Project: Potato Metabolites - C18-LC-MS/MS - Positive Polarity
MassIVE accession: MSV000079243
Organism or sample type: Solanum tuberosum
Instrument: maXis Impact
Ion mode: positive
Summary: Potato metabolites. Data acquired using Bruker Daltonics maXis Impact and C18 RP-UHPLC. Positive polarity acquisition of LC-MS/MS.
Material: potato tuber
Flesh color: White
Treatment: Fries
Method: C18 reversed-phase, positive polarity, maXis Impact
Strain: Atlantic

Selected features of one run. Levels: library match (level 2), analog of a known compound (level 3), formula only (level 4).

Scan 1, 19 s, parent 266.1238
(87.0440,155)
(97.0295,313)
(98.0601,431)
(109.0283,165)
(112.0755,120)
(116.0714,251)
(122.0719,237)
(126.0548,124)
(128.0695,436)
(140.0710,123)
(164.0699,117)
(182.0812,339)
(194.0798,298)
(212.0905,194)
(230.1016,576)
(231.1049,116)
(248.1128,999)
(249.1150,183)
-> Likely formula C10H19NO7 ([M+H]+, ion C10H20NO7+). Class: Carboxylic acids and derivatives.
Structure candidates for C10H19NO7 [M+H]+, most likely first: 1-[(3-carboxypropyl)amino]-1-deoxy-fructofuranose, O=C(O)CCCNCC1(O)OC(CO)C(O)C1O 0.30; O=C(O)CCCNCC1(O)OCC(O)C(O)C1O 0.09; O=C(O)CCCNC1C(O)OC(CO)C(O)C1O 0.06; O=C(O)CCCNCC(=O)C(O)C(O)C(O)CO 0.04; O=C(O)CCCNCC1OC(O)(CO)C(O)C1O 0.03; not listed 0.48
Peak assignments: 248.1128: C10H18NO6+ (H2O lost); 230.1016: C10H16NO5+ (2 H2O lost); 212.0905: C10H14NO4+ (3 H2O lost); 194.0798: C10H12NO3+ (H8O4 lost); 182.0812: C9H12NO3+ (CH8O4 lost); 164.0699: C9H10NO2+; 140.0710: C7H10NO2+; 128.0695: C6H10NO2+; 126.0548: C6H8NO2+; 122.0719: C8H10O+•; 116.0714: C5H10NO2+; 112.0755: C6H10NO+; 109.0283: C6H5O2+; 98.0601: C5H8NO+; 97.0295: C5H5O2+; 87.0440: C4H7O2+

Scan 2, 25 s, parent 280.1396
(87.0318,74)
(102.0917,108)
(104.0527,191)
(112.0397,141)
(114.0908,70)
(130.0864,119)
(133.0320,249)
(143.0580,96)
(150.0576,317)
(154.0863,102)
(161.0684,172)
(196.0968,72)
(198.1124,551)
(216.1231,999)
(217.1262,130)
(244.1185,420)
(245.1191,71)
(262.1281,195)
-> Likely formula C11H21NO7 ([M+H]+, ion C11H22NO7+). Class: Carboxylic acids and derivatives.
Structure candidates for C11H21NO7 [M+H]+, most likely first: CC(C)C(NCC(=O)C(O)C(O)C(O)CO)C(=O)O 0.22; N-(1-Deoxy-1-fructosyl)valine, CC(C)C(NCC1(O)OC(CO)C(O)C1O)C(=O)O 0.20; N-(1-deoxy-fructopyranos-1-yl)-valine betaine, CC(C)C(NCC1(O)OCC(O)C(O)C1O)C(=O)O 0.19; CC(C)C(NC(C=O)C(O)C(O)C(O)CO)C(=O)O 0.08; not listed 0.31
Peak assignments: 262.1281: C11H20NO6+ (H2O lost); 244.1185: C11H18NO5+ (2 H2O lost); 216.1231: C10H18NO4+ (CH2O2 + H2O lost); 198.1124: C10H16NO3+ (CH6O4 lost); 196.0968: C10H14NO3+ (CH8O4 lost); 154.0863: C8H12NO2+; 130.0864: C6H12NO2+; 114.0908: C6H12NO+; 112.0397: C5H6NO2+; 102.0917: C5H12NO+

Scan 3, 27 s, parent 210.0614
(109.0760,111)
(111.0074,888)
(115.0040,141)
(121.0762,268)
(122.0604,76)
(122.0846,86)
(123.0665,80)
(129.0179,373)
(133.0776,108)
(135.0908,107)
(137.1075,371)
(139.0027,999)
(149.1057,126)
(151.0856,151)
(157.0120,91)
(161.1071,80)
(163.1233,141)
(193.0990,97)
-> Likely formula C6H8O7 ([M+NH4]+, ion C6H12NO7+).
Structure candidates for C6H8O7 [M+NH4]+, most likely first: Citric acid, O=C(O)CC(O)(CC(=O)O)C(=O)O 0.42; not listed 0.58
Peak assignments: 157.0120: C6H5O5+ (2 H2O + NH3 lost); 129.0179: C5H5O4+ (CH7NO3 lost); 111.0074: C5H3O3+ (CH9NO4 lost)

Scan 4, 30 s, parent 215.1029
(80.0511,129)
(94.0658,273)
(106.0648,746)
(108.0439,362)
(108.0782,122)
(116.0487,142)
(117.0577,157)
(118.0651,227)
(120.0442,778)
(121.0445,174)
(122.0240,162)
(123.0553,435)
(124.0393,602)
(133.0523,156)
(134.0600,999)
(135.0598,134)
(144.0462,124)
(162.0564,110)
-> Likely formula C9H14N2O4 ([M+H]+, ion C9H15N2O4+).
Peak assignments: 134.0600: C8H8NO+ (CH7NO3 lost); 133.0523: C8H7NO+•; 124.0393: C6H6NO2+ (C3H9NO2 lost); 123.0553: C6H7N2O+ (C3H8O3 lost); 122.0240: C6H4NO2+ (C3H11NO2 lost); 120.0442: C7H6NO+ (C2H9NO3 lost); 118.0651: C8H8N+ (CH7NO4 lost); 117.0577: C8H7N+•; 116.0487: C8H6N+ (CH9NO4 lost); 108.0439: C6H6NO+; 106.0648: C7H8N+; 94.0658: C6H8N+

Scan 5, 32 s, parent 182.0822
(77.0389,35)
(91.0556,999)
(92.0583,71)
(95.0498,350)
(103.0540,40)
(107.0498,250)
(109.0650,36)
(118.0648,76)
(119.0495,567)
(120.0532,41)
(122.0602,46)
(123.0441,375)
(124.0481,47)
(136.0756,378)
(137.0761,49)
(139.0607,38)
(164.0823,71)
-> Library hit: Tyrosine; C9H11NO3; [M+H]+; c1cc(CC(N)C(=O)O)ccc1O. Belongs to Organic acids and derivatives > Carboxylic acids and derivatives.
Peak assignments: 136.0756: C8H10NO+ tyrosine immonium; 123.0441: C7H7O2+ (C2H5NO lost); 119.0495: C8H7O+ (CH5NO2 lost); 109.0650: C7H9O+ (piece *Cc1ccc(O)cc1); 107.0498: C7H7O+ hydroxybenzyl; 95.0498: C6H7O+ (piece *c1ccc(O)cc1); 77.0389: C6H5+ phenyl

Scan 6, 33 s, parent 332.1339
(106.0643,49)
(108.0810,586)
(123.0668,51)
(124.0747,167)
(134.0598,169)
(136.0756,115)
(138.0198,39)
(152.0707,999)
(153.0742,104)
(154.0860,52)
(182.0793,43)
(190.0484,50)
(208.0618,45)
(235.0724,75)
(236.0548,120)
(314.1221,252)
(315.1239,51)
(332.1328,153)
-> Likely formula C14H21NO8 ([M+H]+, ion C14H22NO8+).
Structure candidates for C14H21NO8 [M+H]+, most likely first: Cc1ncc(COCC2OC(O)C(O)C(O)C2O)c(CO)c1O 0.07; Pyridoxine + O-Hex, Cc1ncc(COC2OC(CO)C(O)C(O)C2O)c(CO)c1O 0.04; not listed 0.89
Peak assignments: 332.1328: precursor; 314.1221: C14H20NO7+ (H2O lost); 236.0548: C11H10NO5+ (C3H12O3 lost); 154.0860: C8H12NO2+; 152.0707: C8H10NO2+; 136.0756: C8H10NO+; 134.0598: C8H8NO+; 124.0747: C7H10NO+; 108.0810: C7H10N+; 106.0643: C7H8N+

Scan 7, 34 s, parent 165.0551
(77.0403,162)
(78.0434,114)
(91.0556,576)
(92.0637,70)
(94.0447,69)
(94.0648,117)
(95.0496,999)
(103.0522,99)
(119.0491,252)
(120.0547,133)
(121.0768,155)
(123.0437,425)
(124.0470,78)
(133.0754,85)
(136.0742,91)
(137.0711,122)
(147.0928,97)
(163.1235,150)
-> Composition C9H9O3+; not identified further.
Peak assignments: 123.0437: C7H7O2+ (C2H2O lost); 119.0491: C8H7O+ (CH2O2 lost); 95.0496: C6H7O+ (C3H2O2 lost)

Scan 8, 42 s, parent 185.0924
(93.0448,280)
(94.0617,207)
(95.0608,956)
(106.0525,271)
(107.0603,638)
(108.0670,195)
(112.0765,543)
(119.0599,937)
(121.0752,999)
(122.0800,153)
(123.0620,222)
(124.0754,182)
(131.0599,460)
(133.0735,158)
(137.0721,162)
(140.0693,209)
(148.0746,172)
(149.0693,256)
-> Likely formula C8H12N2O3 ([M+H]+, ion C8H13N2O3+). Class: Diazines.
Structure candidates for C8H12N2O3 [M+H]+, most likely first: 4-pyrazin-2-ylbutane-1,2,3-triol, OCC(O)C(O)Cc1cnccn1 0.49; 3-[3-(hydroxymethyl)pyrazin-2-yl]propane-1,2-diol, OCc1nccnc1CC(O)CO 0.04; not listed 0.47
Peak assignments: 140.0693: C7H10NO2+ (CH3NO lost); 131.0599: C8H7N2+ (3 H2O lost); 124.0754: C7H10NO+ (CH3NO2 lost); 121.0752: C7H9N2+ (CH2O2 + H2O lost); 119.0599: C7H7N2+ (CH6O3 lost); 112.0765: C6H10NO+ (C2H3NO2 lost); 108.0670: C6H8N2+•; 107.0603: C6H7N2+ (C2H6O3 lost); 106.0525: C6H6N2+•; 95.0608: C5H7N2+ (C3H6O3 lost); 93.0448: C5H5N2+ (C3H8O3 lost)

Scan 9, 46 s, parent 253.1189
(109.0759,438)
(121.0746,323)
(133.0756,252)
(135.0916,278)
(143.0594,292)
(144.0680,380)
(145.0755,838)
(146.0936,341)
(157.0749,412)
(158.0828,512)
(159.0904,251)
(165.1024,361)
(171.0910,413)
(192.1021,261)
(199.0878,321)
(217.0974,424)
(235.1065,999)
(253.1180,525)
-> Likely formula C12H16N2O4 ([M+H]+, ion C12H17N2O4+).
Structure candidates for C12H16N2O4 [M+H]+, most likely first: Palythazine, OCC1Cc2nc3c(nc2CO1)CC(CO)OC3 0.07; OCC1Cc2nc3c(nc2CO1)COC(CO)C3 0.04; CC1OCC(O)c2nc3c(nc21)COC(CO)C3 (in silico) 0.03; not listed 0.86
Peak assignments: 253.1180: precursor; 235.1065: C12H15N2O3+ (H2O lost); 217.0974: C12H13N2O2+ (2 H2O lost); 199.0878: C12H11N2O+ (3 H2O lost); 192.1021: C11H14NO2+ (CH3NO2 lost); 171.0910: C11H11N2+ (CH6O4 lost); 165.1024: C9H13N2O+ (C3H4O3 lost); 159.0904: C10H11N2+ (C2H6O4 lost); 158.0828: C10H10N2+•; 157.0749: C10H9N2+ (C2H8O4 lost); 145.0755: C9H9N2+; 144.0680: C9H8N2+•; 143.0594: C9H7N2+; 135.0916: C8H11N2+; 133.0756: C8H9N2+; 109.0759: C6H9N2+

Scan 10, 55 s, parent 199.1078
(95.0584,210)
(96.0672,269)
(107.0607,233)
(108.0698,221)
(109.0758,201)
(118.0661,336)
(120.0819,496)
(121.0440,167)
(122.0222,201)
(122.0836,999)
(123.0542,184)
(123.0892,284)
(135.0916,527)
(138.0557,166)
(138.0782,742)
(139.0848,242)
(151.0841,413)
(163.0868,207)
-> Likely formula C9H14N2O3 ([M+H]+, ion C9H15N2O3+).
Peak assignments: 163.0868: C9H11N2O+ (2 H2O lost); 138.0782: C7H10N2O+•; 138.0557: C7H8NO2+ (C2H7NO lost); 135.0916: C8H11N2+ (CH2O2 + H2O lost); 123.0542: C6H7N2O+ (C3H8O2 lost); 122.0836: C7H10N2+•; 120.0819: C8H10N+ (CH5NO3 lost); 118.0661: C8H8N+ (CH7NO3 lost); 109.0758: C6H9N2+ (C3H6O3 lost); 107.0607: C6H7N2+ (C3H8O3 lost)

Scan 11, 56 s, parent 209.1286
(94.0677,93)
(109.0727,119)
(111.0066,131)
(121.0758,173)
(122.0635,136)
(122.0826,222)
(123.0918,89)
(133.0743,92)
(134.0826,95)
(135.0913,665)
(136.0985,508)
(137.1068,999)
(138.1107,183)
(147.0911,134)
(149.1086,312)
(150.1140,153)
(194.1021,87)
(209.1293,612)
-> Composition C11H17N2O2+; not identified further.
Peak assignments: 209.1293: precursor; 147.0911: C9H11N2+ (C2H6O2 lost); 137.1068: C8H13N2+ (C3H4O2 lost); 136.0985: C8H12N2+•; 135.0913: C8H11N2+ (C3H6O2 lost); 123.0918: C7H11N2+ (C4H6O2 lost); 122.0826: C7H10N2+•; 121.0758: C7H9N2+ (C4H8O2 lost)

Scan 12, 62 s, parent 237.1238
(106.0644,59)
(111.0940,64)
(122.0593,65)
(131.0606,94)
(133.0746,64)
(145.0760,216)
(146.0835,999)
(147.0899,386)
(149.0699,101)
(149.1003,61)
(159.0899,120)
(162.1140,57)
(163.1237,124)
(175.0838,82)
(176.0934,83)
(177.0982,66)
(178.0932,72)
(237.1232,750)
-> Likely formula C12H16N2O3 ([M+H]+, ion C12H17N2O3+).
Peak assignments: 237.1232: precursor; 163.1237: C10H15N2+ (C2H2O3 lost); 149.0699: C8H9N2O+ (C4H8O2 lost); 146.0835: C9H10N2+•; 145.0760: C9H9N2+ (C3H8O3 lost); 131.0606: C8H7N2+; 122.0593: C7H8NO+; 106.0644: C7H8N+

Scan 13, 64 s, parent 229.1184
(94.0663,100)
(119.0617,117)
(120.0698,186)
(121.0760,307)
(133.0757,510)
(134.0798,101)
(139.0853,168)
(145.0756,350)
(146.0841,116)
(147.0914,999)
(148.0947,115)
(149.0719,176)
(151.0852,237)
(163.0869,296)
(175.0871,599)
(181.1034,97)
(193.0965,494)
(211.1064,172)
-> Likely formula C10H16N2O4 ([M+H]+, ion C10H17N2O4+). Class: Diazines.
Peak assignments: 211.1064: C10H15N2O3+ (H2O lost); 193.0965: C10H13N2O2+ (2 H2O lost); 175.0871: C10H11N2O+ (3 H2O lost); 163.0869: C9H11N2O+ (CH6O3 lost); 149.0719: C8H9N2O+ (C2H8O3 lost); 147.0914: C9H11N2+ (CH6O4 lost); 146.0841: C9H10N2+•; 145.0756: C9H9N2+ (CH8O4 lost); 139.0853: C7H11N2O+ (C3H6O3 lost); 133.0757: C8H9N2+ (C2H8O4 lost); 121.0760: C7H9N2+

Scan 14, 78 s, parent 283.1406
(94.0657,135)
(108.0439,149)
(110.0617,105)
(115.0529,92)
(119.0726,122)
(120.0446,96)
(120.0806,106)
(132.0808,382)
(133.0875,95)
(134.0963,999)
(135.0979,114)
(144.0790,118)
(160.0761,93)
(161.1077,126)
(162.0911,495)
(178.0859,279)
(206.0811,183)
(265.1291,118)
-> Likely formula C12H18N4O4 ([M+H]+, ion C12H19N4O4+). Class: Carboxylic acids and derivatives.
Peak assignments: 265.1291: C12H17N4O3+ (H2O lost); 206.0811: C11H12NO3+ (CH7N3O lost); 178.0859: C10H12NO2+; 162.0911: C10H12NO+; 161.1077: C10H13N2+; 160.0761: C10H10NO+; 134.0963: C9H12N+; 132.0808: C9H10N+; 120.0806: C8H10N+; 120.0446: C7H6NO+; 119.0726: C8H9N+•; 115.0529: C9H7+; 108.0439: C6H6NO+; 94.0657: C6H8N+

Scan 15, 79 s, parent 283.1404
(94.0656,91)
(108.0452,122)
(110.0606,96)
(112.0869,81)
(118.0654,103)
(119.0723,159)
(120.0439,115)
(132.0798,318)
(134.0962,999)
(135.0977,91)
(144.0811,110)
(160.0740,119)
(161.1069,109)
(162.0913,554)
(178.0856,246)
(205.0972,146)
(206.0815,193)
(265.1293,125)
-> Likely formula C12H18N4O4 ([M+H]+, ion C12H19N4O4+). Class: Carboxylic acids and derivatives.
Peak assignments: 265.1293: C12H17N4O3+ (H2O lost); 206.0815: C11H12NO3+ (CH7N3O lost); 205.0972: C11H13N2O2+ (CH6N2O2 lost); 178.0856: C10H12NO2+; 162.0913: C10H12NO+; 161.1069: C10H13N2+; 144.0811: C10H10N+; 134.0962: C9H12N+; 132.0798: C9H10N+; 120.0439: C7H6NO+; 119.0723: C8H9N+•; 118.0654: C8H8N+; 112.0869: C5H10N3+; 110.0606: C6H8NO+; 108.0452: C6H6NO+; 94.0656: C6H8N+

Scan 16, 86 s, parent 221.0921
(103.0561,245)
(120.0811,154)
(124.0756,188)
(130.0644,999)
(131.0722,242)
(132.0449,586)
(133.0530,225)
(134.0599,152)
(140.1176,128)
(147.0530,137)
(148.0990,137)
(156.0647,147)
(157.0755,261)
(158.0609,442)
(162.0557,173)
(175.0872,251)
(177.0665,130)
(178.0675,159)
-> Composition C11H13N2O3+; not identified further.
Peak assignments: 177.0665: C9H9N2O2+ (C2H4O lost); 175.0872: C10H11N2O+ (CH2O2 lost); 162.0557: C9H8NO2+ (C2H5NO lost); 158.0609: C10H8NO+ (CH5NO2 lost); 157.0755: C10H9N2+ (CH2O2 + H2O lost); 156.0647: C7H10NO3+ (C4H3N lost); 148.0990: C9H12N2+•; 134.0599: C8H8NO+ (C3H5NO2 lost); 133.0530: C8H7NO+•; 132.0449: C8H6NO+ (C3H7NO2 lost); 131.0722: C9H9N+•; 130.0644: C9H8N+ (C2H5NO3 lost); 124.0756: C7H10NO+ (C4H3NO2 lost); 120.0811: C8H10N+

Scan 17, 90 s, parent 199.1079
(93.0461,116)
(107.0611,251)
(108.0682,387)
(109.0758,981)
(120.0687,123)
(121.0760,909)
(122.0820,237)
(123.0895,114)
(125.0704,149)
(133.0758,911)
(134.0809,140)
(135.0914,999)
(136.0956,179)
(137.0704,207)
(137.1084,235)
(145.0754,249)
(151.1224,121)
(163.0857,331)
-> Composition C9H15N2O3+; not identified further. Class: Diazines.
Peak assignments: 163.0857: C9H11N2O+ (2 H2O lost); 145.0754: C9H9N2+ (3 H2O lost); 137.1084: C8H13N2+ (CH2O3 lost); 137.0704: C7H9N2O+ (C2H6O2 lost); 135.0914: C8H11N2+ (CH2O2 + H2O lost); 133.0758: C8H9N2+ (CH6O3 lost); 125.0704: C6H9N2O+ (C3H6O2 lost); 121.0760: C7H9N2+ (C2H6O3 lost); 120.0687: C7H8N2+•; 109.0758: C6H9N2+ (C3H6O3 lost); 108.0682: C6H8N2+•; 107.0611: C6H7N2+ (C3H8O3 lost)

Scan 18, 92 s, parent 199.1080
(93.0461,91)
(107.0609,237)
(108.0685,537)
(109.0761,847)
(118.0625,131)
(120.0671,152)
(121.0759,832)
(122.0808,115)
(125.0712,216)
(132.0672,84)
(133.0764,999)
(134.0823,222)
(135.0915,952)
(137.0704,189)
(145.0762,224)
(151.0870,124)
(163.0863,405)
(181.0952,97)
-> Composition C9H15N2O3+; not identified further. Class: Diazines.
Peak assignments: 163.0863: C9H11N2O+ (2 H2O lost); 151.0870: C8H11N2O+ (CH4O2 lost); 145.0762: C9H9N2+ (3 H2O lost); 137.0704: C7H9N2O+ (C2H6O2 lost); 135.0915: C8H11N2+ (CH2O2 + H2O lost); 133.0764: C8H9N2+ (CH6O3 lost); 125.0712: C6H9N2O+ (C3H6O2 lost); 121.0759: C7H9N2+ (C2H6O3 lost); 120.0671: C7H8N2+•; 109.0761: C6H9N2+ (C3H6O3 lost); 108.0685: C6H8N2+•; 107.0609: C6H7N2+ (C3H8O3 lost)

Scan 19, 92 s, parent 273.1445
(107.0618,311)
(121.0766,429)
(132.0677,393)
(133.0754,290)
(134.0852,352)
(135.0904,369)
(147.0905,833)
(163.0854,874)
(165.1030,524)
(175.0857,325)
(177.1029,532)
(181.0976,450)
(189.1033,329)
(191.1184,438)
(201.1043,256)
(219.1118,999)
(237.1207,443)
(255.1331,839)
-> Likely formula C12H20N2O5 ([M+H]+, ion C12H21N2O5+). Class: Diazines.
Structure candidates for C12H20N2O5 [M+H]+, most likely first: 4-[5-(3,4-dihydroxybutyl)pyrazin-2-yl]butane-1,2,3-triol, OCC(O)CCc1cnc(CC(O)C(O)CO)cn1 0.18; not listed 0.82
Peak assignments: 255.1331: C12H19N2O4+ (H2O lost); 219.1118: C12H15N2O2+ (3 H2O lost); 191.1184: C11H15N2O+ (CH6O4 lost); 189.1033: C11H13N2O+ (CH8O4 lost); 181.0976: C9H13N2O2+ (C3H8O3 lost); 177.1029: C10H13N2O+ (C2H8O4 lost); 175.0857: C10H11N2O+ (C2H10O4 lost); 165.1030: C9H13N2O+; 163.0854: C9H11N2O+; 147.0905: C9H11N2+; 135.0904: C8H11N2+; 133.0754: C8H9N2+; 132.0677: C8H8N2+•; 121.0766: C7H9N2+

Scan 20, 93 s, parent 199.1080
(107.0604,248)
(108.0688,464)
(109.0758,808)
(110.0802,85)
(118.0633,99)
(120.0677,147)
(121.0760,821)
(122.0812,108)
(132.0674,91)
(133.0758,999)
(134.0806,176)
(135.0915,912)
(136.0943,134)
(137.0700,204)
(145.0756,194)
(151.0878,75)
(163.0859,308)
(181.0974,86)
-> Composition C9H15N2O3+; not identified further. Class: Diazines.
Peak assignments: 181.0974: C9H13N2O2+ (H2O lost); 163.0859: C9H11N2O+ (2 H2O lost); 145.0756: C9H9N2+ (3 H2O lost); 137.0700: C7H9N2O+ (C2H6O2 lost); 135.0915: C8H11N2+ (CH2O2 + H2O lost); 133.0758: C8H9N2+ (CH6O3 lost); 121.0760: C7H9N2+ (C2H6O3 lost); 120.0677: C7H8N2+•; 109.0758: C6H9N2+ (C3H6O3 lost); 108.0688: C6H8N2+•; 107.0604: C6H7N2+ (C3H8O3 lost)

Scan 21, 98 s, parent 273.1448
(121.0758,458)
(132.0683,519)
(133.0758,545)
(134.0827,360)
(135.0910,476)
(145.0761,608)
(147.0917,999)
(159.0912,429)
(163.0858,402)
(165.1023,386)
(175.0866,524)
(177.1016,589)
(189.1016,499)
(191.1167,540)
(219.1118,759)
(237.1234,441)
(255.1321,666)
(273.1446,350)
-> Likely formula C12H20N2O5 ([M+H]+, ion C12H21N2O5+). Class: Diazines.
Structure candidates for C12H20N2O5 [M+H]+, most likely first: 4-[5-(3,4-dihydroxybutyl)pyrazin-2-yl]butane-1,2,3-triol, OCC(O)CCc1cnc(CC(O)C(O)CO)cn1 0.18; not listed 0.82
Peak assignments: 273.1446: precursor; 255.1321: C12H19N2O4+ (H2O lost); 237.1234: C12H17N2O3+ (2 H2O lost); 219.1118: C12H15N2O2+ (3 H2O lost); 191.1167: C11H15N2O+ (CH6O4 lost); 189.1016: C11H13N2O+ (CH8O4 lost); 177.1016: C10H13N2O+ (C2H8O4 lost); 175.0866: C10H11N2O+ (C2H10O4 lost); 165.1023: C9H13N2O+; 163.0858: C9H11N2O+; 159.0912: C10H11N2+; 147.0917: C9H11N2+; 145.0761: C9H9N2+; 135.0910: C8H11N2+; 134.0827: C8H10N2+•; 133.0758: C8H9N2+; 132.0683: C8H8N2+•; 121.0758: C7H9N2+

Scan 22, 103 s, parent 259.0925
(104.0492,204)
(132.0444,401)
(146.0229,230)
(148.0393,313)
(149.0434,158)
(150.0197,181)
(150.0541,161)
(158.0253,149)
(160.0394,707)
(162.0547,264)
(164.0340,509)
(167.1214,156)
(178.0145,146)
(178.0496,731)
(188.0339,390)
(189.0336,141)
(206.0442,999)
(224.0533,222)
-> Composition C10H15N2O6+; not identified further.
Peak assignments: 206.0442: C10H8NO4+ (2 H2O + NH3 lost); 188.0339: C10H6NO3+ (H9NO3 lost); 178.0496: C9H8NO3+ (CH7NO3 lost); 164.0340: C8H6NO3+ (C2H9NO3 lost); 162.0547: C9H8NO2+ (CH7NO4 lost); 160.0394: C9H6NO2+ (CH9NO4 lost); 150.0541: C8H8NO2+; 150.0197: C7H4NO3+; 149.0434: C5H9O5+; 148.0393: C8H6NO2+; 132.0444: C8H6NO+; 104.0492: C7H6N+

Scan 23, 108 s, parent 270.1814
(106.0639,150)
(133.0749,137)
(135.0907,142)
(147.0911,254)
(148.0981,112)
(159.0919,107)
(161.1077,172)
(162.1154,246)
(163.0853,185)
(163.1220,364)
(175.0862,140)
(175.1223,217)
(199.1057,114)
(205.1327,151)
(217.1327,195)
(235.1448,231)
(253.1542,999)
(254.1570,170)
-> Best ion formula, uncertain: C13H24N3O3+.
Peak assignments: 253.1542: C13H21N2O3+ (NH3 lost); 235.1448: C13H19N2O2+ (H2O + NH3 lost); 217.1327: C13H17N2O+ (2 H2O + NH3 lost); 205.1327: C12H17N2O+ (CH7NO2 lost); 175.1223: C11H15N2+ (C2H9NO3 lost); 175.0862: C10H11N2O+ (C3H13NO2 lost); 163.1220: C10H15N2+; 162.1154: C10H14N2+•; 161.1077: C10H13N2+; 159.0919: C10H11N2+; 147.0911: C9H11N2+; 135.0907: C8H11N2+; 133.0749: C8H9N2+; 106.0639: C7H8N+

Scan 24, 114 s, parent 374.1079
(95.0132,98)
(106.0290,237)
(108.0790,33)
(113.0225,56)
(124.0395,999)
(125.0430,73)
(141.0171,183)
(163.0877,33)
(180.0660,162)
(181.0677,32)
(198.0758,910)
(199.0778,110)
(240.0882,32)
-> Likely formula C15H19NO10 ([M+H]+, ion C15H20NO10+). Class: Organooxygen compounds.
Structure candidates for C15H19NO10 [M+H]+, most likely first: O=C(OCC(O)COC1OC(C(=O)O)C(O)C(O)C1O)c1cccnc1 (in silico) 0.15; O=C(OCC(CO)OC1OC(C(=O)O)C(O)C(O)C1O)c1cccnc1 (in silico) 0.06; not listed 0.79
Peak assignments: 198.0758: C9H12NO4+; 180.0660: C9H10NO3+; 141.0171: C6H5O4+; 124.0395: C6H6NO2+; 113.0225: C5H5O3+; 106.0290: C6H4NO+; 95.0132: C5H3O2+

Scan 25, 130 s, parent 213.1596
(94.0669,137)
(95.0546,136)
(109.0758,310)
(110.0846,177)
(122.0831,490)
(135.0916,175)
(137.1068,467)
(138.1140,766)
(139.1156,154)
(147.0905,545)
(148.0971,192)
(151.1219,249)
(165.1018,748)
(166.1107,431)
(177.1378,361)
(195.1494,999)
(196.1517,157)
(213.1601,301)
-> Composition C11H21N2O2+; not identified further. Class: Azoles.
Peak assignments: 213.1601: precursor; 195.1494: C11H19N2O+ (H2O lost); 177.1378: C11H17N2+ (2 H2O lost); 166.1107: C9H14N2O+•; 165.1018: C9H13N2O+ (C2H8O lost); 151.1219: C9H15N2+ (C2H6O2 lost); 147.0905: C9H11N2+ (C2H10O2 lost); 137.1068: C8H13N2+ (C3H8O2 lost); 135.0916: C8H11N2+ (C3H10O2 lost); 122.0831: C7H10N2+•; 109.0758: C6H9N2+

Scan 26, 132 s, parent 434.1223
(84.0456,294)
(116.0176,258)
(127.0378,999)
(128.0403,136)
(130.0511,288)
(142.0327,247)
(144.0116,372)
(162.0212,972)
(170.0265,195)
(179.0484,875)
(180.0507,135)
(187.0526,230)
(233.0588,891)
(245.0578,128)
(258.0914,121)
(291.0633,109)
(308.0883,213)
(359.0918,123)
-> Likely formula C16H23N3O9S ([M+H]+, ion C16H24N3O9S+). Class: Carboxylic acids and derivatives.
Peak assignments: 359.0918: C14H19N2O7S+ (C2H5NO2 lost); 308.0883: C13H14N3O6+; 291.0633: C10H15N2O6S+; 258.0914: C10H16N3O3S+; 245.0578: C9H13N2O4S+; 187.0526: C7H11N2O2S+; 170.0265: C7H8NO2S+; 162.0212: C5H8NO3S+; 144.0116: C5H6NO2S+; 142.0327: C6H8NOS+; 116.0176: C4H6NOS+; 84.0456: C4H6NO+

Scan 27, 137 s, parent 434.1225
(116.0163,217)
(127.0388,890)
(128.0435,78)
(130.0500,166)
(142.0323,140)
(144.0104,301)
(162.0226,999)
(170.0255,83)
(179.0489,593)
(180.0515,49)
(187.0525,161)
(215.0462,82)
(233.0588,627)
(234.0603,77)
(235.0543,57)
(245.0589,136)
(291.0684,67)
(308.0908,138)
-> Likely formula C16H23N3O9S ([M+H]+, ion C16H24N3O9S+). Class: Carboxylic acids and derivatives.
Peak assignments: 308.0908: C10H18N3O6S+; 291.0684: C15H15O4S+; 245.0589: C9H13N2O4S+; 215.0462: C11H7N2O3+; 187.0525: C7H11N2O2S+; 162.0226: C5H8NO3S+; 144.0104: C5H6NO2S+; 142.0323: C6H8NOS+; 130.0500: C5H8NO3+; 127.0388: C6H7O3+; 116.0163: C4H6NOS+

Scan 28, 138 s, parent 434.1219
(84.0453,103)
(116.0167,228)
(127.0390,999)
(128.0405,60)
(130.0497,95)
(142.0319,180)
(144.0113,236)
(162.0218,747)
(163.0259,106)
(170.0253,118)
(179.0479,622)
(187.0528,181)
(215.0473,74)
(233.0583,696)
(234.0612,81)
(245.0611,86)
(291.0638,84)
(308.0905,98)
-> Likely formula C16H23N3O9S ([M+H]+, ion C16H24N3O9S+). Class: Carboxylic acids and derivatives.
Peak assignments: 308.0905: C10H18N3O6S+; 291.0638: C10H15N2O6S+; 162.0218: C5H8NO3S+; 144.0113: C5H6NO2S+; 142.0319: C6H8NOS+; 130.0497: C5H8NO3+; 127.0390: C6H7O3+; 116.0167: C4H6NOS+; 84.0453: C4H6NO+

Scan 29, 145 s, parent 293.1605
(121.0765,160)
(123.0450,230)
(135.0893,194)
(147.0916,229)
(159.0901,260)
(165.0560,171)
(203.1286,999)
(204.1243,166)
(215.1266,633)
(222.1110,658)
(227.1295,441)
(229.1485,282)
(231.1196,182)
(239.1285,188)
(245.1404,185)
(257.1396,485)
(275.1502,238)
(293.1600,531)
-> Likely formula C14H20N4O3 ([M+H]+, ion C14H21N4O3+).
Peak assignments: 293.1600: precursor; 275.1502: C14H19N4O2+ (H2O lost); 257.1396: C14H17N4O+ (2 H2O lost); 245.1404: C13H17N4O+ (CH4O2 lost); 239.1285: C14H15N4+ (3 H2O lost); 227.1295: C13H15N4+ (CH6O3 lost); 204.1243: C12H16N2O+•; 203.1286: C11H15N4+ (C3H6O3 lost); 165.0560: C12H7N+•; 147.0916: C9H11N2+; 123.0450: C7H7O2+; 121.0765: C7H9N2+
